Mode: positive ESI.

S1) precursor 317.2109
High (> 50 %) | 189.1274 [C13H17O+]
Mid (10–50 %) | 93.0704 [C7H9+]; 107.0859 [C8H11+]; 119.0857 [C9H11+]; 121.1014 [C9H13+]; 137.0961 [C9H13O+]; 149.0961 [C10H13O+]; 151.1118 [C10H15O+]; 299.2001 [C20H27O2+ (loss of H2O)]; 317.2111 [C20H29O3+ (precursor)]
-> Composition C20H29O3+; not identified further. Estimated probability 1.00. tR 560 s.

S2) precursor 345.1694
High (> 50 %) | 175.0753 [C11H11O2+]
Mid (10–50 %) | 83.0497 [C5H7O+]; 199.1117 [C14H15O+]; 203.0703 [C12H11O3+]; 227.1068 [C15H15O2+]; 345.1677 [C20H25O5+ (precursor)]
Low (≤ 10 %) | 189.0546 [C11H9O3+]; 212.0830; 229.1225 [C15H17O2+]; 245.1166
-> Composition C20H25O5+; not identified further. Estimated probability 1.00. tR 560 s.

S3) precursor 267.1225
High (> 50 %) | 107.0495 [C7H7O+]; 249.1850
Mid (10–50 %) | 81.0705 [C6H9+]; 83.0497 [C5H7O+]; 93.0703 [C7H9+]; 95.0861 [C7H11+]; 107.0859 [C8H11+]; 147.1169 [C11H15+]; 211.1482; 267.1188
-> Composition C14H19O5+; not identified further. Estimated probability 0.99. tR 560 s.

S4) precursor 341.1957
High (> 50 %) | 263.1640 [C16H23O3+ (loss of C2H6O3)]; 291.1589 [C17H23O4+ (loss of CH6O2)]
Mid (10–50 %) | 107.0495 [C7H7O+]; 165.0910 [C10H13O2+]; 179.1066 [C11H15O2+]; 207.1015 [C12H15O3+]; 225.1113; 235.0959; 267.1220; 323.1868 [C18H27O5+ (loss of H2O)]
-> Composition C18H29O6+; not identified further. Estimated probability 0.99. tR 562 s.

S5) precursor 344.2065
High (> 50 %) | 201.1121 [C10H17O4+]
Mid (10–50 %) | 99.0445 [C5H7O2+]; 183.1016 [C10H15O3+]
Low (≤ 10 %) | 111.0807 [C7H11O+]; 127.0755; 139.0753 [C8H11O2+]; 155.1067 [C9H15O2+]; 157.0861; 281.1748 [C16H25O4+ (loss of CH5NO2)]
-> Composition C17H30NO6+; not identified further. Estimated probability 0.95. tR 562 s.

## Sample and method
Source given for the study: environmental samples
Mass spectrometer: Q Exactive
Study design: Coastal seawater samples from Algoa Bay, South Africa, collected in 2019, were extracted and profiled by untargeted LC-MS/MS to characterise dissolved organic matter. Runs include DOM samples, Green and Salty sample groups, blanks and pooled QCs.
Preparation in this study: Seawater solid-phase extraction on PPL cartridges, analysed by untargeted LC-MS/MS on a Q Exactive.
Extract: PPL solid-phase extraction
Material: coastal sea water DOM
Data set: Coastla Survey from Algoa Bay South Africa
